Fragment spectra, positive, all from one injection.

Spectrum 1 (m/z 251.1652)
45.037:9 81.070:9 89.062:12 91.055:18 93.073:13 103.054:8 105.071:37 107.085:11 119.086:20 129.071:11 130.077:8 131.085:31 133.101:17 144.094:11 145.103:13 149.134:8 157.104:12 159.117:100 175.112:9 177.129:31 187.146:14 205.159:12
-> Ion C15H23O3+, likely [M+H]+ of C15H22O3; structure open. tR 4.5 min.
Annotated peaks: 81.070: C6H9+; 91.055: C7H7+; 103.054: C8H7+; 105.071: C8H9+; 107.085: C8H11+; 119.086: C9H11+; 129.071: C10H9+; 131.085: C10H11+; 133.101: C10H13+; 149.134: C11H17+; 159.117: C12H15+; 175.112: C12H15O+; 177.129: C12H17O+; 205.159: C14H21O+

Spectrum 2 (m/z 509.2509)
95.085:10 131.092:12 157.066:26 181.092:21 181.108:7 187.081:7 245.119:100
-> Not annotated. tR 4.5 min.

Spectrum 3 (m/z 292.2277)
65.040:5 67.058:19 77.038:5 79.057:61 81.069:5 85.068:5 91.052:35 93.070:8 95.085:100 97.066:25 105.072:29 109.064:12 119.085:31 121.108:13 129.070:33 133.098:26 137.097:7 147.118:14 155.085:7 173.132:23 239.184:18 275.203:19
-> Ion formula C18H30NO2+; adduct and structure open. tR 4.6 min.
Annotated peaks: 65.040: C5H5+; 77.038: C6H5+; 81.069: C6H9+; 93.070: C7H9+; 95.085: C7H11+; 97.066: C6H9O+; 109.064: C7H9O+; 119.085: C9H11+; 129.070: C10H9+; 137.097: C9H13O+; 147.118: C11H15+; 155.085: C12H11+; 173.132: C13H17+; 275.203: C18H27O2+

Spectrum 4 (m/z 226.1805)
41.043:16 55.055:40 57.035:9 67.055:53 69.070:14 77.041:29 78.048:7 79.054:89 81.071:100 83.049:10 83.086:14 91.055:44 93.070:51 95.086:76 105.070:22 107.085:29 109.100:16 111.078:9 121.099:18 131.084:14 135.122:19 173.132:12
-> Ion formula C13H24NO2+; adduct and structure open. tR 4.8 min.
Annotated peaks: 55.055: C4H7+; 57.035: C3H5O+; 67.055: C5H7+; 69.070: C5H9+; 79.054: C6H7+; 81.071: C6H9+; 83.049: C5H7O+; 83.086: C6H11+; 91.055: C7H7+; 93.070: C7H9+; 95.086: C7H11+; 105.070: C8H9+; 107.085: C8H11+; 173.132: C13H17+

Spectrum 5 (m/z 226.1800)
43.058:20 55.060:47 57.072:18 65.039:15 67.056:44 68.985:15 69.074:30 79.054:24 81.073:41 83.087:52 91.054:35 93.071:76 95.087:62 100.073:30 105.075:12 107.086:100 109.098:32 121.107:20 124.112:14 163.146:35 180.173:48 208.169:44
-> Ion formula C13H24NO2+; adduct and structure open. tR 4.9 min.
Annotated peaks: 65.039: C5H5+; 79.054: C6H7+; 83.087: C6H11+; 91.054: C7H7+; 93.071: C7H9+; 95.087: C7H11+; 107.086: C8H11+; 124.112: C8H14N+; 208.169: C13H22NO+

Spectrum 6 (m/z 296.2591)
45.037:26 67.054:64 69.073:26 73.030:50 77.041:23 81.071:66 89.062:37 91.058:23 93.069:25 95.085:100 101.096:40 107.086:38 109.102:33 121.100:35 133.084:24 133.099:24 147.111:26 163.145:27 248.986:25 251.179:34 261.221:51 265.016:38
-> Ion formula C18H34NO2+; adduct and structure open. tR 4.9 min.
Annotated peaks: 67.054: C5H7+; 81.071: C6H9+; 93.069: C7H9+; 95.085: C7H11+; 101.096: C6H13O+; 107.086: C8H11+; 109.102: C8H13+; 121.100: C9H13+; 261.221: C18H29O+

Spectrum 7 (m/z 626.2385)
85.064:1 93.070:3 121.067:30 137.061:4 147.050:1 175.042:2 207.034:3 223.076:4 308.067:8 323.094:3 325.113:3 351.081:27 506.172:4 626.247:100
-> Unassigned. tR 5.0 min.

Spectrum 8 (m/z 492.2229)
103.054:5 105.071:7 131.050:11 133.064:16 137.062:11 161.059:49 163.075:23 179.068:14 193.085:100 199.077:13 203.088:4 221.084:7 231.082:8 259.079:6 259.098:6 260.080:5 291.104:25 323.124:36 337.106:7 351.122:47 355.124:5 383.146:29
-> Ion formula C25H34NO9+; adduct and structure open. Class: Phenols. tR 5.0 min.
Annotated peaks: 103.054: C8H7+; 105.071: C8H9+; 131.050: C9H7O+; 133.064: C9H9O+; 161.059: C10H9O2+; 163.075: C10H11O2+; 193.085: C11H13O3+; 199.077: C13H11O2+; 203.088: C16H11+; 231.082: C17H11O+; 259.098: C15H15O4+; 383.146: C22H23O6+

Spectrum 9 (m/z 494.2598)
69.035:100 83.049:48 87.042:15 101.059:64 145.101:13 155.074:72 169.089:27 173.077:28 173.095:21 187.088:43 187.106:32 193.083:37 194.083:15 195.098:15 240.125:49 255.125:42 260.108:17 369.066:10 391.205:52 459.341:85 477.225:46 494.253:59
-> Not annotated. tR 5.1 min.

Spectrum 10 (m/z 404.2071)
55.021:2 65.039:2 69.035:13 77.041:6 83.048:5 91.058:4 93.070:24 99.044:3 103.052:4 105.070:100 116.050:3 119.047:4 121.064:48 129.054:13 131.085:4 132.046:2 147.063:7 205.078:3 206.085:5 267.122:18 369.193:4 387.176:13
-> Ion formula C22H30NO6+; adduct and structure open. tR 5.2 min.
Annotated peaks: 69.035: C4H5O+; 83.048: C5H7O+; 93.070: C7H9+; 105.070: C8H9+; 121.064: C8H9O+; 129.054: C6H9O3+; 267.122: C14H19O5+

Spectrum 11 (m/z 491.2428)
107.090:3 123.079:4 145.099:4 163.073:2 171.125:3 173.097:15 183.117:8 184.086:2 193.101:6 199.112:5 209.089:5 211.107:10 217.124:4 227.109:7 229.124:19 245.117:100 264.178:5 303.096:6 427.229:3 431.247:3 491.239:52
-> Ion C30H35O6+, likely [M+H]+ of C30H34O6; structure open. tR 5.2 min.
Annotated peaks: 173.097: C12H13O+; 183.117: C14H15+; 193.101: C15H13+; 199.112: C14H15O+; 217.124: C14H17O2+; 227.109: C15H15O2+; 229.124: C15H17O2+; 245.117: C15H17O3+; 491.239: C30H35O6+ precursor

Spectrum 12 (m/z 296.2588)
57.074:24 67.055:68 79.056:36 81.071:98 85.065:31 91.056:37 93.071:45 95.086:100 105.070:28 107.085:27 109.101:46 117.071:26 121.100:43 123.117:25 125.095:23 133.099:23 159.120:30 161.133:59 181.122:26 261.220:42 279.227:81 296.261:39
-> Ion formula C18H34NO2+; adduct and structure open. tR 5.3 min.
Annotated peaks: 67.055: C5H7+; 81.071: C6H9+; 85.065: C5H9O+; 91.056: C7H7+; 93.071: C7H9+; 95.086: C7H11+; 105.070: C8H9+; 107.085: C8H11+; 109.101: C8H13+; 117.071: C9H9+; 121.100: C9H13+; 123.117: C9H15+; 125.095: C8H13O+; 161.133: C12H17+; 181.122: C11H17O2+; 261.220: C18H29O+; 296.261: C18H34NO2+ precursor

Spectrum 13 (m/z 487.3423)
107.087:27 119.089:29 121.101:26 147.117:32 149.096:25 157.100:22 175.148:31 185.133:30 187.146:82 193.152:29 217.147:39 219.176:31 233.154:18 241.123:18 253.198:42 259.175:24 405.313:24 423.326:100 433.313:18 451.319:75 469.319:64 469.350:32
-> Ion formula C30H47O5+; adduct and structure open. tR 5.3 min.
Annotated peaks: 107.087: C8H11+; 121.101: C9H13+; 147.117: C11H15+; 149.096: C10H13O+; 175.148: C13H19+; 185.133: C14H17+; 219.176: C15H23O+; 233.154: C15H21O2+; 241.123: C16H17O2+; 405.313: C29H41O+; 423.326: C29H43O2+; 433.313: C30H41O2+; 451.319: C30H43O3+

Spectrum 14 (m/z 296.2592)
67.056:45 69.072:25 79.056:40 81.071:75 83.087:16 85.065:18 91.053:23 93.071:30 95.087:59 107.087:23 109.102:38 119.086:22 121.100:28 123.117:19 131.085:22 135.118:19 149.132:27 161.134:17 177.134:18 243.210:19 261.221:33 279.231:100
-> Ion formula C18H34NO2+; adduct and structure open. tR 5.3 min.
Annotated peaks: 81.071: C6H9+; 85.065: C5H9O+; 91.053: C7H7+; 93.071: C7H9+; 95.087: C7H11+; 107.087: C8H11+; 109.102: C8H13+; 119.086: C9H11+; 121.100: C9H13+; 123.117: C9H15+; 131.085: C10H11+; 135.118: C10H15+; 149.132: C11H17+; 161.134: C12H17+; 243.210: C18H27+; 261.221: C18H29O+; 279.231: C18H31O2+

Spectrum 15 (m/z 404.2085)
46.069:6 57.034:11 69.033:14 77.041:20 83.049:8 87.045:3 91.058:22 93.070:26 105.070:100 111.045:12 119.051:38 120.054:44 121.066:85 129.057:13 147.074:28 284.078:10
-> Ion C22H30NO6+, likely [M+NH4]+ of C22H26O6; structure open. tR 5.3 min.
Annotated peaks: 57.034: C3H5O+; 69.033: C4H5O+; 83.049: C5H7O+; 93.070: C7H9+; 105.070: C8H9+; 111.045: C6H7O2+; 119.051: C8H7O+; 121.066: C8H9O+
Possible structures for C22H26O6 [M+NH4]+ (probability): 0.47 Cc1ccc(C2OC3COC(c4ccc(C)cc4)OC3C(C(O)CO)O2)cc1; 0.09 Cc1ccc(C2OCC(C(O)C(O)C3COC(c4ccc(C)cc4)O3)O2)cc1; 0.04 Cc1ccccc1C1OC2COC(c3ccccc3C)OC2C(C(O)CO)O1; 0.03 Cc1ccc(C2OCC(C3OC(c4ccc(C)cc4)OC3C(O)CO)O2)cc1; 0.37 something else

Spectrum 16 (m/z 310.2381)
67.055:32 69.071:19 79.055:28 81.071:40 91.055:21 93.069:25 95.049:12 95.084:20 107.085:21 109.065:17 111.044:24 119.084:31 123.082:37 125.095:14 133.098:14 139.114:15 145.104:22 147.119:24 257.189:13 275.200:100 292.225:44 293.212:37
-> Ion formula C18H32NO3+; adduct and structure open. tR 5.4 min.
Annotated peaks: 67.055: C5H7+; 69.071: C5H9+; 79.055: C6H7+; 81.071: C6H9+; 91.055: C7H7+; 93.069: C7H9+; 95.049: C6H7O+; 95.084: C7H11+; 107.085: C8H11+; 109.065: C7H9O+; 111.044: C6H7O2+; 123.082: C8H11O+; 125.095: C8H13O+; 147.119: C11H15+; 257.189: C18H25O+; 275.200: C18H27O2+; 292.225: C18H30NO2+; 293.212: C18H29O3+

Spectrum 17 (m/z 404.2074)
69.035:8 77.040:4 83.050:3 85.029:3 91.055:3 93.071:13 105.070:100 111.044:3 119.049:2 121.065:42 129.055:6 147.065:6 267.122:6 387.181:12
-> Ion formula C22H30NO6+; adduct and structure open. tR 5.4 min.
Annotated peaks: 69.035: C4H5O+; 93.071: C7H9+; 105.070: C8H9+; 121.065: C8H9O+; 129.055: C6H9O3+; 147.065: C6H11O4+; 267.122: C14H19O5+; 387.181: C22H27O6+

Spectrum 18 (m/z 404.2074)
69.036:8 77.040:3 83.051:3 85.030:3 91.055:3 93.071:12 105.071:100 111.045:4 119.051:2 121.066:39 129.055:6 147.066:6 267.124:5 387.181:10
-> Ion formula C22H30NO6+; adduct and structure open. tR 5.5 min.
Annotated peaks: 93.071: C7H9+; 105.071: C8H9+; 121.066: C8H9O+; 129.055: C6H9O3+; 147.066: C6H11O4+; 267.124: C14H19O5+; 387.181: C22H27O6+

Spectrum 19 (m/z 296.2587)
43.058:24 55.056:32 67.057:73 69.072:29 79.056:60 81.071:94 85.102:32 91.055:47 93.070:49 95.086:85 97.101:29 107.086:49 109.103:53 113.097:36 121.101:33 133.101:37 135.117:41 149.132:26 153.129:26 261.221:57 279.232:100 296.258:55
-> Ion formula C18H34NO2+; adduct and structure open. tR 5.5 min.
Annotated peaks: 55.056: C4H7+; 79.056: C6H7+; 81.071: C6H9+; 85.102: C6H13+; 91.055: C7H7+; 93.070: C7H9+; 95.086: C7H11+; 97.101: C7H13+; 107.086: C8H11+; 109.103: C8H13+; 113.097: C7H13O+; 121.101: C9H13+; 133.101: C10H13+; 135.117: C10H15+; 149.132: C11H17+; 153.129: C10H17O+; 261.221: C18H29O+; 279.232: C18H31O2+; 296.258: C18H34NO2+ precursor

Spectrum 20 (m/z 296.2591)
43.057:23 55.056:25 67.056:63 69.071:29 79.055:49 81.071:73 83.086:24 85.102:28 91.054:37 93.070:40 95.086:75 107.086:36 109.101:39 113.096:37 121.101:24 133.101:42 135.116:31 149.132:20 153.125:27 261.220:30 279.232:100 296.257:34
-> Ion formula C18H34NO2+; adduct and structure open. tR 5.5 min.
Annotated peaks: 69.071: C5H9+; 79.055: C6H7+; 81.071: C6H9+; 83.086: C6H11+; 85.102: C6H13+; 91.054: C7H7+; 93.070: C7H9+; 95.086: C7H11+; 107.086: C8H11+; 109.101: C8H13+; 113.096: C7H13O+; 121.101: C9H13+; 133.101: C10H13+; 135.116: C10H15+; 149.132: C11H17+; 261.220: C18H29O+; 279.232: C18H31O2+; 296.257: C18H34NO2+ precursor

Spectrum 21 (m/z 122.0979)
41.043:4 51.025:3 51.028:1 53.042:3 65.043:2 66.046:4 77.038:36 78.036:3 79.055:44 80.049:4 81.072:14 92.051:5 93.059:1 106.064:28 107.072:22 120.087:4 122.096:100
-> Ion formula C8H12N+; adduct and structure open. Class: Pyridines and derivatives. tR 5.6 min.
Annotated peaks: 77.038: C6H5+; 79.055: C6H7+; 80.049: C5H6N+; 81.072: C6H9+; 92.051: C6H6N+; 106.064: C7H8N+; 122.096: C8H12N+ precursor

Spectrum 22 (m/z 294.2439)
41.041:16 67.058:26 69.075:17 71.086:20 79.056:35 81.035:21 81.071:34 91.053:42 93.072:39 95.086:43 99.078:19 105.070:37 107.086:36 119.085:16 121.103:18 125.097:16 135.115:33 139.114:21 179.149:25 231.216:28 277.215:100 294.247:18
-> Ion formula C18H32NO2+; adduct and structure open. tR 5.6 min.
Annotated peaks: 71.086: C5H11+; 81.035: C5H5O+; 81.071: C6H9+; 93.072: C7H9+; 95.086: C7H11+; 105.070: C8H9+; 107.086: C8H11+; 119.085: C9H11+; 125.097: C8H13O+; 277.215: C18H29O2+

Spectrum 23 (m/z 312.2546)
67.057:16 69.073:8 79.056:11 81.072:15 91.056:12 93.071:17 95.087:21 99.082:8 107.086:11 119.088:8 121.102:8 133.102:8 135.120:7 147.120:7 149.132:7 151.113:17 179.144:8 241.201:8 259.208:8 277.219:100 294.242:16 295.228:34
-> Ion C18H34NO3+, likely [M+NH4]+ of C18H30O3; structure open. tR 5.6 min.
Annotated peaks: 79.056: C6H7+; 93.071: C7H9+; 99.082: C6H11O+; 107.086: C8H11+; 121.102: C9H13+; 133.102: C10H13+; 149.132: C11H17+; 151.113: C10H15O+; 179.144: C12H19O+; 259.208: C18H27O+; 277.219: C18H29O2+; 294.242: C18H32NO2+; 295.228: C18H31O3+

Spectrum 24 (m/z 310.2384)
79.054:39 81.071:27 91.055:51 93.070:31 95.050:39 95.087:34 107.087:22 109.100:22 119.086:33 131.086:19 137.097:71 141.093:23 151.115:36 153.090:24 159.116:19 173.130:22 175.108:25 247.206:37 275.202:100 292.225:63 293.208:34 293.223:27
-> Ion formula C18H32NO3+; adduct and structure open. tR 5.6 min.
Annotated peaks: 79.054: C6H7+; 81.071: C6H9+; 91.055: C7H7+; 93.070: C7H9+; 95.050: C6H7O+; 95.087: C7H11+; 107.087: C8H11+; 119.086: C9H11+; 131.086: C10H11+; 137.097: C9H13O+; 153.090: C9H13O2+; 159.116: C12H15+; 247.206: C17H27O+; 275.202: C18H27O2+

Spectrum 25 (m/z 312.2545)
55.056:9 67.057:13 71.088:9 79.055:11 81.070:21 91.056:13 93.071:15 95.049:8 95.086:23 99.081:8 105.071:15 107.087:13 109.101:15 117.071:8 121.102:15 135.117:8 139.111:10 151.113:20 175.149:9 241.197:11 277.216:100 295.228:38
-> Ion formula C18H34NO3+; adduct and structure open. tR 5.6 min.
Annotated peaks: 55.056: C4H7+; 79.055: C6H7+; 81.070: C6H9+; 93.071: C7H9+; 95.049: C6H7O+; 95.086: C7H11+; 99.081: C6H11O+; 105.071: C8H9+; 107.087: C8H11+; 109.101: C8H13+; 117.071: C9H9+; 121.102: C9H13+; 135.117: C10H15+; 139.111: C9H15O+; 151.113: C10H15O+; 241.197: C18H25+; 277.216: C18H29O2+; 295.228: C18H31O3+

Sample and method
Source given for the study: unidentified soil organisms
Mass spectrometer: TripleTOF 5600
Study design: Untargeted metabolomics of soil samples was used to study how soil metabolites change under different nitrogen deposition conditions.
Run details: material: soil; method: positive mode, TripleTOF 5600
Project: Nitrogen deposition soil samples
